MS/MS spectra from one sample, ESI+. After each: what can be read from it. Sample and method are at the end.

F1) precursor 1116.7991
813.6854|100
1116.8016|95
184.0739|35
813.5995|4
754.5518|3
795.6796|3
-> Not annotated. RT = 7.6 min

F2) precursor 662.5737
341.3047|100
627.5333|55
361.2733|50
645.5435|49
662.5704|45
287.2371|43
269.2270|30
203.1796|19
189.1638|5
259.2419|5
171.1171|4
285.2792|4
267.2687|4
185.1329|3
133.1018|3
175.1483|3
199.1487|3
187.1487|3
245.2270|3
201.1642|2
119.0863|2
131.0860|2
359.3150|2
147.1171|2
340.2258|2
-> [M+NH4]+ of DG 18:0_20:4, C41H72O5 (rule-based lipid annotation). RT = 8.0 min.
Peak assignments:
  m/z 189.1638 C14H21+
  m/z 203.1796 C15H23+
  m/z 259.2419 C19H31+
  m/z 269.2270 C20H29+
  m/z 287.2371 C20H31O+
  m/z 341.3047 C21H41O3+
  m/z 361.2733 C23H37O3+
  m/z 627.5333 C41H71O4+ (loss of H2O + NH3)
  m/z 645.5435 C41H73O5+ (loss of NH3)
  m/z 662.5704 C41H76NO5+ precursor

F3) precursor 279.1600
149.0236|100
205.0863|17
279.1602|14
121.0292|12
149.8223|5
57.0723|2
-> C16H23O4+; most likely C16H22O4 as [M+H]+. No structure assigned. Confidence 0.96. RT = 9.4 min.
Peak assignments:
  m/z 121.0292 C7H5O2+
  m/z 149.0236 C8H5O3+
  m/z 205.0863 C12H13O3+ (loss of C4H10O)
  m/z 279.1602 C16H23O4+ precursor
Ranked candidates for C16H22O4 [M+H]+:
  Octyl hydrogen phthalate, CCCCCCCCOC(=O)c1ccccc1C(=O)O, p=0.30
  Dibutyl phthalate, CCCCOC(=O)c1ccccc1C(=O)OCCCC, p=0.12
  Diisobutyl phthalate, CC(C)COC(=O)c1ccccc1C(=O)OCC(C)C, p=0.04
  not listed, p=0.54

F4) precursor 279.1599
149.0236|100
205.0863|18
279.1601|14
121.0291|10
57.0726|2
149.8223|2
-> C16H23O4+; most likely C16H22O4 as [M+H]+. No structure assigned. Confidence 0.96. RT = 8.6 min.
Peak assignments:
  m/z 121.0291 C7H5O2+
  m/z 149.0236 C8H5O3+
  m/z 205.0863 C12H13O3+ (loss of C4H10O)
  m/z 279.1601 C16H23O4+ precursor
Ranked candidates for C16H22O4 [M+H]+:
  Octyl hydrogen phthalate, CCCCCCCCOC(=O)c1ccccc1C(=O)O, p=0.46
  Dibutyl phthalate, CCCCOC(=O)c1ccccc1C(=O)OCCCC, p=0.09
  Butyl isobutyl phthalate, CCCCOC(=O)c1ccccc1C(=O)OCC(C)C, p=0.03
  not listed, p=0.42

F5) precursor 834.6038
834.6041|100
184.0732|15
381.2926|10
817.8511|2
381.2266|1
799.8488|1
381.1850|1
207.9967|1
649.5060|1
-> phosphatidylcholine; PC 40:6; C48H84NO8P; [M+H]+. RT = 11.6 min.
Peak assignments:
  m/z 184.0732 C5H15NO4P+
  m/z 834.6041 C48H85NO8P+ precursor

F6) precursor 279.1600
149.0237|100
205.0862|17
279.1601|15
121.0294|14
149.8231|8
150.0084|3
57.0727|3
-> C16H23O4+; most likely C16H22O4 as [M+H]+. No structure assigned. Confidence 0.96. RT = 11.2 min.
Peak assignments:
  m/z 121.0294 C7H5O2+
  m/z 149.0237 C8H5O3+
  m/z 205.0862 C12H13O3+ (loss of C4H10O)
  m/z 279.1601 C16H23O4+ precursor
Ranked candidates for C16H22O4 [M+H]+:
  Octyl hydrogen phthalate, CCCCCCCCOC(=O)c1ccccc1C(=O)O, p=0.42
  Dibutyl phthalate, CCCCOC(=O)c1ccccc1C(=O)OCCCC, p=0.20
  Diisobutyl phthalate, CC(C)COC(=O)c1ccccc1C(=O)OCC(C)C, p=0.05
  not listed, p=0.33

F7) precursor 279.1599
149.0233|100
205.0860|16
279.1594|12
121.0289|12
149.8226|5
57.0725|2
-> C16H23O4+; most likely C16H22O4 as [M+H]+. No structure assigned. Confidence 0.96. RT = 9.7 min.
Peak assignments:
  m/z 121.0289 C7H5O2+
  m/z 149.0233 C8H5O3+
  m/z 205.0860 C12H13O3+ (loss of C4H10O)
  m/z 279.1594 C16H23O4+ precursor
Ranked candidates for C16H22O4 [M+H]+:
  Octyl hydrogen phthalate, CCCCCCCCOC(=O)c1ccccc1C(=O)O, p=0.30
  Dibutyl phthalate, CCCCOC(=O)c1ccccc1C(=O)OCCCC, p=0.11
  Diisobutyl phthalate, CC(C)COC(=O)c1ccccc1C(=O)OCC(C)C, p=0.04
  not listed, p=0.55

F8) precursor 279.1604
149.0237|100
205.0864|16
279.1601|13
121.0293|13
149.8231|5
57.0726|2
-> C16H23O4+; most likely C16H22O4 as [M+H]+. No structure assigned. Confidence 0.96. RT = 9.1 min.
Peak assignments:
  m/z 121.0293 C7H5O2+
  m/z 149.0237 C8H5O3+
  m/z 205.0864 C12H13O3+ (loss of C4H10O)
  m/z 279.1601 C16H23O4+ precursor
Ranked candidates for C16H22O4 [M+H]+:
  Octyl hydrogen phthalate, CCCCCCCCOC(=O)c1ccccc1C(=O)O, p=0.46
  Dibutyl phthalate, CCCCOC(=O)c1ccccc1C(=O)OCCCC, p=0.11
  Diisobutyl phthalate, CC(C)COC(=O)c1ccccc1C(=O)OCC(C)C, p=0.03
  not listed, p=0.40

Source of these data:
Sample origin: Mus musculus
Run details: time: 1 year old; genotype: wild type; material: retinal tissue
Title: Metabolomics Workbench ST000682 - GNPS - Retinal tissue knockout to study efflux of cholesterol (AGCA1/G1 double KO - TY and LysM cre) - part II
